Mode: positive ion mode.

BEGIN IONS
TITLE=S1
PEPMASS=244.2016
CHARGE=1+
114.0916 999 C6H12NO+
244.2017 468 precursor
181.0970 184
125.0710 40
227.1751 32
END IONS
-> Ion formula C12H26N3O2+; adduct and structure open. Retention time: 3.4 min.

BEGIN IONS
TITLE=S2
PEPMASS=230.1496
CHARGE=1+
181.0970 999 C9H13N2O2+ (loss of CH7NO)
99.0920 488 C5H11N2+
100.0760 467 C5H10NO+
230.1524 297 precursor
115.0393 285 C5H7O3+
213.1237 205 C10H17N2O3+ (loss of NH3)
153.1019 86 C8H13N2O+ (loss of C2H7NO2)
114.0916 60 C6H12NO+
82.0658 31
128.1069 31
END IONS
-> Ion formula C10H20N3O3+; adduct and structure open. Retention time: 3.3 min.
Possible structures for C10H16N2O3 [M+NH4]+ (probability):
  COC(=O)CCC(=O)NCCCCC#N (in silico) 11%
  none of these 89%

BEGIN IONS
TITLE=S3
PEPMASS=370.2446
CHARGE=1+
370.2448 999 precursor
115.0869 122 C5H11N2O+
342.2499 120 C16H32N5O3+ (loss of CO)
352.2343 101 C17H30N5O3+ (loss of H2O)
285.1925 74 C13H25N4O3+ (loss of C4H7NO)
271.2134 59 C13H27N4O2+ (loss of C4H5NO2)
200.1393 56 C9H18N3O2+
186.1603 55 C9H20N3O+
154.0864 54 C8H12NO2+
72.0814 27 C4H10N+
353.2171 25
171.1130 23 C8H15N2O2+
288.0854 18
270.0757 17
END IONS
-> Ion C17H32N5O4+, likely [M+H]+ of C17H31N5O4; structure open. Retention time: 3.3 min.

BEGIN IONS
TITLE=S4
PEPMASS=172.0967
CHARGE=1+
172.0968 999 precursor
96.0448 542 C5H6NO+ (loss of C3H8O2)
113.0600 457 C6H9O2+ (loss of C2H5NO)
154.0863 331 C8H12NO2+ (loss of H2O)
144.0810 103
85.0654 100 C5H9O+ (loss of C3H5NO2)
110.0603 78 C6H8NO+ (loss of C2H6O2)
69.0342 63 C4H5O+
95.0497 41 C6H7O+ (loss of C2H7NO2)
98.0605 40 C5H8NO+ (loss of C3H6O2)
112.0762 33 C6H10NO+ (loss of C2H4O2)
55.0549 30 C4H7+
60.0450 27 C2H6NO+
131.0702 24 C6H11O3+ (loss of C2H3N)
END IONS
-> Ion formula C8H14NO3+; adduct and structure open. Retention time: 3.5 min.

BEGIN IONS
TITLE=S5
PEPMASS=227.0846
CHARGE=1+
125.0711 999 C6H9N2O+
227.0846 183 precursor
199.0901 165 C9H15N2OS+ (loss of CO)
70.0658 103 C4H8N+
153.0660 100 C7H9N2O2+ (loss of C3H6S)
182.0635 97 C9H12NOS+ (loss of CH3NO)
179.0815 95 C9H11N2O2+ (loss of CH4S)
151.0868 36
136.0760 34
115.0213 31
END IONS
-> Ion formula probably C10H15N2O2S+. Retention time: 3.5 min.

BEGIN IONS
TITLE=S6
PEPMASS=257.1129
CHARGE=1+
239.1027 999 C11H15N2O4+ (loss of H2O)
221.0920 722 C11H13N2O3+ (loss of 2 H2O)
203.0816 637 C11H11N2O2+ (loss of 3 H2O)
257.1139 500 precursor
140.0685 395
125.0708 296 C6H9N2O+
161.0719 199 C9H9N2O+ (loss of C2H8O4)
175.0867 140 C10H11N2O+ (loss of CH6O4)
240.0878 103 C11H14NO5+ (loss of NH3)
84.9603 90
239.1255 75
114.0919 69 C6H12NO+
193.0968 62 C10H13N2O2+ (loss of CH2O2 + H2O)
179.0824 62 C9H11N2O2+ (loss of C2H6O3)
END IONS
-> Ion C11H17N2O5+, likely [M+H]+ of C11H16N2O5; structure open. Retention time: 3.5 min.

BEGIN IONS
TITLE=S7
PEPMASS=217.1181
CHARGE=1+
72.0450 999 C3H6NO+
114.0915 782 C6H12NO+
217.1181 467 precursor
157.0972 381 C7H13N2O2+ (loss of C2H4O2)
131.1178 318 C6H15N2O+ (loss of C3H2O3)
199.1077 298 C9H15N2O3+ (loss of H2O)
185.0918 285 C8H13N2O3+ (loss of CH4O)
157.1335 224
181.0975 175 C9H13N2O2+ (loss of 2 H2O)
86.0968 132 C5H12N+
96.0449 132 C5H6NO+
72.0814 120 C4H10N+
167.0814 108 C8H11N2O2+ (loss of CH6O2)
115.0871 102 C5H11N2O+
END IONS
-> Ion C9H17N2O4+, likely [M+H]+ of C9H16N2O4; structure open. Retention time: 3.3 min.
Possible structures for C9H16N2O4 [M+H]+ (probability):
  CC(=O)NCCCCNC(=O)CC(=O)O (in silico) 20%
  none of these 80%

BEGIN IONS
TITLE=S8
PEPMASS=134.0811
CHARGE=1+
74.0606 999 C3H8NO+ (loss of C2H4O2)
116.0708 109 C5H10NO2+ (loss of H2O)
56.0502 102 C3H6N+ (loss of C2H6O3)
102.0553 97 C4H8NO2+ (loss of CH4O)
134.0811 86 precursor
60.0451 63 C2H6NO+ (loss of C3H6O2)
92.9004 45
END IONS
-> Ion formula C5H12NO3+; adduct and structure open. Retention time: 3.3 min.

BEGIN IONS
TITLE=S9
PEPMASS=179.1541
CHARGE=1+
179.1541 999 precursor
111.0921 135 C6H11N2+ (loss of C5H8)
69.0706 22 C5H9+
161.9122 16
END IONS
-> Ion C11H19N2+, likely [M+H]+ of C11H18N2; structure open. Retention time: 3.2 min.

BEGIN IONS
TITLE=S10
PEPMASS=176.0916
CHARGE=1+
134.0813 999 C5H12NO3+ (loss of C2H2O)
116.0708 631 C5H10NO2+ (loss of C2H4O2)
74.0607 549 C3H8NO+
158.0812 222 C7H12NO3+ (loss of H2O)
102.0553 171 C4H8NO2+ (loss of C3H6O2)
144.0405 109
60.0451 98 C2H6NO+
132.0640 95
98.0603 81 C5H8NO+ (loss of C2H6O3)
144.0654 65 C6H10NO3+ (loss of CH4O)
130.0479 55
56.0503 49 C3H6N+
84.0449 30 C4H6NO+ (loss of C3H8O3)
END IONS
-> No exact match. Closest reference: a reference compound, CC(=O)NC(C(=O)O)C(C)O ([M+H]+ 162.0761), shifted by +14.0157 (+CH2). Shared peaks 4, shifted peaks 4. Ion C7H14NO4+, neutral C7H13NO4. The scaffold is a hypothesis. Retention time: 3.3 min.

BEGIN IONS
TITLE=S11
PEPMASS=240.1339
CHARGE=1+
240.1341 999 precursor
163.0866 670 C9H11N2O+ (loss of C2H7NO2)
181.0971 497 C9H13N2O2+ (loss of C2H5NO)
222.1239 240 C11H16N3O2+ (loss of H2O)
209.1285 203
198.1234 83 C9H16N3O2+ (loss of C2H2O)
112.1124 81 C7H14N+
208.1810 63
86.0970 62 C5H12N+
121.0764 58 C7H9N2+
169.0798 55
72.0814 47 C4H10N+
123.0918 35 C7H11N2+
125.1072 35 C7H13N2+
END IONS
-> Ion formula probably C11H18N3O3+. Retention time: 3.3 min.

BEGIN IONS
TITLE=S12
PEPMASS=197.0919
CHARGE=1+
127.0867 999 C6H11N2O+ (loss of C3H2O2)
99.0921 199 C5H11N2+ (loss of C4H2O3)
197.0921 161 precursor
155.0814 99 C7H11N2O2+ (loss of C2H2O)
82.0656 63 C5H8N+
85.0401 63 C3H5N2O+
113.0350 36
END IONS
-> Ion formula C9H13N2O3+; adduct and structure open. Retention time: 3.3 min.

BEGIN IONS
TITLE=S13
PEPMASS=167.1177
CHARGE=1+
167.1178 999 precursor
149.1075 466 C9H13N2+ (loss of H2O)
139.1228 127 C8H15N2+ (loss of CO)
110.0350 82
139.0975 61
82.0656 59 C5H8N+ (loss of C4H7NO)
125.0707 54 C6H9N2O+ (loss of C3H6)
143.9671 48
122.0709 45
149.0708 32
125.0959 30 C8H13O+ (loss of CH2N2)
55.0551 29 C4H7+
122.0235 28
100.0757 27 C5H10NO+ (loss of C4H5N)
END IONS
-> Ion C9H15N2O+, likely [M+H]+ of C9H14N2O; structure open. Retention time: 3.3 min.
Possible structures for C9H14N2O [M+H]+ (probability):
  2-(4,5-dimethylpyrimidin-2-yl)propan-2-ol, Cc1cnc(C(C)(C)O)nc1C 13%
  Cc1ccnc(CCCO)c1N (in silico) 3%
  none of these 84%

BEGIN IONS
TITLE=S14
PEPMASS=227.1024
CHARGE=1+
227.1027 999 precursor
112.0760 940 C6H10NO+
209.0923 594 C10H13N2O3+ (loss of H2O)
191.0813 562 C10H11N2O2+ (loss of 2 H2O)
157.1337 473
70.0658 414 C4H8N+
200.1757 283
149.1074 260 C9H13N2+ (loss of CH2O4)
89.1078 241
209.1280 228
143.1179 206 C7H15N2O+ (loss of C3O3)
149.0713 201 C8H9N2O+ (loss of C2H6O3)
177.1026 157
167.0814 86 C8H11N2O2+ (loss of C2H4O2)
END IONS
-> Ion C10H15N2O4+, likely [M+H]+ of C10H14N2O4; structure open. Retention time: 3.2 min.
Possible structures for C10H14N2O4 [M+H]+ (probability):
  4-oxo-4-[(2-oxoazepan-3-yl)amino]but-2-enoic acid, O=C(O)C=CC(=O)NC1CCCCNC1=O 9%
  O=c1c(CCC(O)O)nc(O)c2n1CCC2 3%
  none of these 88%

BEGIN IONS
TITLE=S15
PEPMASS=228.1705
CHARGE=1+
211.1441 999 C11H19N2O2+ (loss of NH3)
228.1707 382 precursor
127.0868 193 C6H11N2O+
183.1492 135 C10H19N2O+ (loss of CH3NO)
84.0813 80 C5H10N+
72.0814 49 C4H10N+
129.1025 34
END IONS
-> Ion C11H22N3O2+, likely [M+H]+ of C11H21N3O2; structure open. Retention time: 3.5 min.
Possible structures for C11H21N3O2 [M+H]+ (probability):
  3-(4-aminobutyl)-6-propan-2-ylpiperazine-2,5-dione, CC(C)C1NC(=O)C(CCCCN)NC1=O (in silico) 18%
  none of these 82%

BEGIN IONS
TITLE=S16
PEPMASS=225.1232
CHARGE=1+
163.1230 999 C10H15N2+ (loss of CH2O3)
225.1232 142 precursor
207.1129 139 C11H15N2O2+ (loss of H2O)
END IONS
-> Ion C11H17N2O3+, likely [M+H]+ of C11H16N2O3; structure open. Retention time: 3.5 min.

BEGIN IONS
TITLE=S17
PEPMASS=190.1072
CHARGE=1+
144.1019 999 C7H14NO2+ (loss of CH2O2)
102.0916 605 C5H12NO+ (loss of C3H4O3)
85.0653 402 C5H9O+
84.0814 346 C5H10N+
148.0968 319 C6H14NO3+ (loss of C2H2O)
144.0813 295
130.0652 277
118.0652 186 C8H8N+ (loss of H8O4)
172.0758 128
190.1081 62 precursor
60.0450 52 C2H6NO+
73.0291 43 C3H5O2+
67.0549 32
END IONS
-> Ion formula C8H16NO4+; adduct and structure open. Retention time: 3.4 min.

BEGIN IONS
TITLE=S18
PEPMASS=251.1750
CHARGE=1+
86.0969 999 C5H12N+
98.0968 449 C6H12N+
98.9844 171
251.1743 165 precursor
234.1482 158
84.0813 118 C5H10N+
115.1237 42 C6H15N2+
153.0660 35
99.0562 33
END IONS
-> Ion C14H23N2O2+, likely [M+H]+ of C14H22N2O2; structure open. Retention time: 3.2 min.

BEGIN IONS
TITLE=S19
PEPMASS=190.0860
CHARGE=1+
130.0652 999 C9H8N+ (loss of C2H4O2)
144.0809 882 C10H10N+ (loss of CH2O2)
118.0654 580 C8H8N+ (loss of C3H4O2)
172.0757 452 C11H10NO+ (loss of H2O)
190.0862 400 precursor
73.0290 83
160.0758 75 C10H10NO+ (loss of CH2O)
144.1019 44
132.0811 30 C9H10N+ (loss of C2H2O2)
END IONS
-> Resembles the [M+H]+ spectrum of Indolelactic acid (O=C(O)C(O)Cc1c[nH]c2ccccc12, m/z 206.0812); the precursor differs by -O. (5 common, 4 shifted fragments) So [M+H]+ of C11H11NO2. The link is tentative. Retention time: 3.3 min.

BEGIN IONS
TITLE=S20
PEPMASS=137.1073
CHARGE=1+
137.1073 999 precursor
95.0859 248 C7H11+ (loss of CH2N2)
81.0704 155 C6H9+ (loss of C2H4N2)
67.0550 33 C5H7+ (loss of C3H6N2)
57.0707 32 C4H9+ (loss of C4H4N2)
96.0448 25
95.0609 19 C5H7N2+ (loss of C3H6)
109.1013 18
69.0705 15 C5H9+ (loss of C3H4N2)
118.9428 11
109.0764 11 C6H9N2+ (loss of C2H4)
79.0547 9
91.0544 9
90.9480 8
END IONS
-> Ion formula C8H13N2+; adduct and structure open. Retention time: 3.3 min.

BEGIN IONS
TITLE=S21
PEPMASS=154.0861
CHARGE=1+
154.0863 999 precursor
96.0448 205 C5H6NO+ (loss of C3H6O)
112.0759 87 C6H10NO+ (loss of C2H2O)
95.0496 58 C6H7O+ (loss of C2H5NO)
97.0524 47
122.0434 45
110.0602 40 C6H8NO+ (loss of C2H4O)
82.0656 37 C5H8N+ (loss of C3H4O2)
126.0915 36 C7H12NO+ (loss of CO)
84.0811 35 C5H10N+ (loss of C3H2O2)
113.0600 31 C6H9O2+ (loss of C2H3N)
68.9432 27
59.0736 26
85.0655 25 C5H9O+ (loss of C3H3NO)
END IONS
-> Ion formula C8H12NO2+; adduct and structure open. Retention time: 3.5 min.

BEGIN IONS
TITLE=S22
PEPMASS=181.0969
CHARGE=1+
181.0971 999 precursor
125.0710 259 C6H9N2O+ (loss of C3H4O)
153.1023 201 C8H13N2O+ (loss of CO)
70.0657 108 C4H8N+
167.0816 58 C8H11N2O2+ (loss of CH2)
73.0290 31 C3H5O2+
84.0448 24 C4H6NO+ (loss of C5H7NO)
163.0866 22 C9H11N2O+ (loss of H2O)
153.0657 21 C7H9N2O2+ (loss of C2H4)
149.0708 18 C8H9N2O+ (loss of CH4O)
108.9139 15
97.0762 12 C5H9N2+ (loss of C4H4O2)
153.1385 12
120.9137 12
END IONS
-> Ion formula C9H13N2O2+; adduct and structure open. Retention time: 3.5 min.

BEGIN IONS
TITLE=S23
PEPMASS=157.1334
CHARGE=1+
157.1335 999 precursor
114.0915 639 C6H12NO+ (loss of C2H5N)
98.0968 604 C6H12N+ (loss of C2H5NO)
84.0814 164 C5H10N+ (loss of C3H7NO)
90.9480 157
118.9426 135
98.0602 116 C5H8NO+ (loss of C3H9N)
56.9429 111
72.9376 108
72.0812 107 C4H10N+ (loss of C4H7NO)
137.9639 101
70.0657 87 C4H8N+ (loss of C4H9NO)
56.9654 73
86.0972 56 C5H12N+ (loss of C3H5NO)
END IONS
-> Ion formula C8H17N2O+; adduct and structure open. Retention time: 3.3 min.

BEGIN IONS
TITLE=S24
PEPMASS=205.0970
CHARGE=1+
205.0972 999 precursor
163.0865 661 C9H11N2O+ (loss of C2H2O)
177.1022 79 C10H13N2O+ (loss of CO)
100.0759 32 C5H10NO+
100.8779 28
66.0001 26
103.9219 24
56.0229 22
END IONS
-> Ion C11H13N2O2+, likely [M+H]+ of C11H12N2O2; structure open. Retention time: 3.4 min.

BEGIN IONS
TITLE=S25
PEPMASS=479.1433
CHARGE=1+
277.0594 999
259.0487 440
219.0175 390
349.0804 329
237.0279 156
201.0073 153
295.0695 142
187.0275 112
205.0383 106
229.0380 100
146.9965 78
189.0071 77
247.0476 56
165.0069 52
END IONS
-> No annotation. Retention time: 3.5 min.

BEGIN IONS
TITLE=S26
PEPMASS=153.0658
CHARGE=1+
121.0398 999 C6H5N2O+ (loss of CH4O)
153.0659 842 precursor
70.0658 221 C4H8N+ (loss of C3HNO2)
97.0652 143 C6H9O+ (loss of CN2O)
125.0711 111 C6H9N2O+ (loss of CO)
109.1014 77
135.1173 69
111.0554 61 C5H7N2O+ (loss of C2H2O)
95.0858 57
107.0857 49
93.0451 43 C5H5N2+ (loss of C2H4O2)
END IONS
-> Ion C7H9N2O2+, likely [M+H]+ of C7H8N2O2; structure open. Retention time: 3.5 min.
Possible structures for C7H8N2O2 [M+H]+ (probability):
  methyl 3-(1H-imidazol-4-yl)prop-2-enoate, COC(=O)C=Cc1c[nH]cn1 39%
  none of these 61%

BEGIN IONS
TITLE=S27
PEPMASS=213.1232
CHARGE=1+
112.0760 999 C6H10NO+
213.1232 552 precursor
195.1129 313 C10H15N2O2+ (loss of H2O)
172.0966 297 C8H14NO3+ (loss of C2H3N)
153.1022 144 C8H13N2O+ (loss of C2H4O2)
70.0658 81 C4H8N+
130.0865 79 C6H12NO2+ (loss of C4H5NO)
126.0912 66 C7H12NO+ (loss of C3H5NO2)
130.9629 59
154.0858 50 C8H12NO2+ (loss of C2H5NO)
153.0661 49 C7H9N2O2+ (loss of C3H8O)
100.0760 42 C5H10NO+
140.0702 37
84.0808 33
END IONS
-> Ion formula C10H17N2O3+; adduct and structure open. Retention time: 3.2 min.

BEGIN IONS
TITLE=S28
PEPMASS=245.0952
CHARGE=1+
181.0970 999 C9H13N2O2+ (loss of CH4OS)
125.0710 247 C6H9N2O+
245.0930 119
153.0658 55 C7H9N2O2+ (loss of C3H8OS)
227.0848 54 C10H15N2O2S+ (loss of H2O)
114.0916 34
153.1021 33
END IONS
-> Ion C10H17N2O3S+, likely [M+H]+ of C10H16N2O3S; structure open. Retention time: 3.3 min.
Possible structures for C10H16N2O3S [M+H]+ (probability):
  Cyclo(L-Pro-OMet), C[S+]([O-])CCC1NC(=O)C2CCCN2C1=O 36%
  none of these 64%

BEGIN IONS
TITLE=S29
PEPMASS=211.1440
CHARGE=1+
211.1440 999 precursor
127.0867 280 C6H11N2O+ (loss of C5H8O)
84.0813 275 C5H10N+
183.1492 211 C10H19N2O+ (loss of CO)
72.0814 94 C4H10N+
99.0921 65 C5H11N2+
194.1176 62 C11H16NO2+ (loss of NH3)
112.0760 57 C6H10NO+ (loss of C5H9NO)
138.0549 50 C7H8NO2+ (loss of C4H11N)
138.1278 41 C9H16N+ (loss of C2H3NO2)
152.0706 39 C8H10NO2+ (loss of C3H9N)
152.1071 37 C9H14NO+ (loss of C2H5NO)
86.0968 33 C5H12N+
166.1228 32 C10H16NO+ (loss of CH3NO)
END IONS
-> Ion C11H19N2O2+, likely [M+H]+ of C11H18N2O2; structure open. Likely class: Carboxylic acids and derivatives. Retention time: 3.4 min.

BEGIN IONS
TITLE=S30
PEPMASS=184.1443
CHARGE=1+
114.0916 999 C6H12NO+ (loss of C3H6N2)
184.1444 611 precursor
125.1075 377 C7H13N2+ (loss of C2H5NO)
112.0760 339 C6H10NO+ (loss of C3H8N2)
152.0707 293
70.0658 266 C4H8N+
72.0814 91 C4H10N+
166.1059 54
134.0598 48
72.0450 41 C3H6NO+
73.0767 31
END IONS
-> Ion formula C9H18N3O+; adduct and structure open. This ion alone may not settle the call. Retention time: 3.3 min.

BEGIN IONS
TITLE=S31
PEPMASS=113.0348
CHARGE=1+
113.0349 999 precursor
70.0294 336 C3H4NO+ (loss of HNCO)
96.0084 210 C4H2NO2+ (loss of NH3)
71.9299 74
72.9377 58
95.0245 29 C4H3N2O+ (loss of H2O)
95.0860 27
90.9482 27
71.9408 24
67.0548 13
END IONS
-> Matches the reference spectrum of Uracil. Formula C4H4N2O2, ion [M+H]+, structure O=c1cc[nH]c(=O)[nH]1. Regioisomers cannot be ruled out by MS2. Retention time: 3.5 min.

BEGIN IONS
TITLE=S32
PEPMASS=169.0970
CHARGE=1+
169.0971 999 precursor
151.0865 676 C8H11N2O+ (loss of H2O)
137.0709 245 C7H9N2O+ (loss of CH4O)
123.0919 184 C7H11N2+ (loss of CH2O2)
109.0765 124 C6H9N2+ (loss of C2H4O2)
100.0759 60 C5H10NO+ (loss of C3H3NO)
95.0608 60 C5H7N2+ (loss of C3H6O2)
141.1028 51 C7H13N2O+ (loss of CO)
151.1231 30
56.9655 28
129.9653 23
84.0817 23
END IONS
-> Ion formula C8H13N2O2+; adduct and structure open. Retention time: 3.5 min.

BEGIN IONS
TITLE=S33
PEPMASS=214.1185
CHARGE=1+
197.0922 999 C9H13N2O3+ (loss of NH3)
127.0867 584 C6H11N2O+ (loss of C3H5NO2)
155.0818 129 C7H11N2O2+ (loss of C2H5NO)
214.1185 86 precursor
196.1160 73
155.0704 54 C8H11O3+ (loss of CH5N3)
155.1180 49 C8H15N2O+ (loss of CHNO2)
99.0919 42 C5H11N2+
179.0817 32
113.9641 31
END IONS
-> Ion C9H16N3O3+, likely [M+H]+ of C9H15N3O3; structure open. Retention time: 3.3 min.
Possible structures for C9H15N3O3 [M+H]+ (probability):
  2-[(2S,5S)-3,6-dioxo-5-propan-2-ylpiperazin-2-yl]acetamide, CC(C)C1NC(=O)C(CC(N)=O)NC1=O (in silico) 21%
  none of these 79%

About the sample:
Species: Caenorhabditis elegans
Mass spectrometer: Q Exactive HF
Preparation in this study: Methanol extraction of lyophilized worm pellets or spent medium; Vanquish UHPLC, Hypersil GOLD C18, water-acetonitrile with 0.1% formic acid; Q Exactive HF, positive mode, MS2 acquisition.
Study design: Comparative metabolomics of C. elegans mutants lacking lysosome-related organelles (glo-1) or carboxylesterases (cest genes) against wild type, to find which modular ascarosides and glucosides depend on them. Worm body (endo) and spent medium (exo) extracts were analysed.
Sample metadata: method: MS2 acquisition: top5; genotype: wild type (N2); material: spent medium (exo-metabolome)
Dataset: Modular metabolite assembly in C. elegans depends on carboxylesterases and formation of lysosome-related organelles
Keywords: metabolomics, C. elegans, carboxylesterase, biosynthesis, Lysosome related organelles, Gut granules
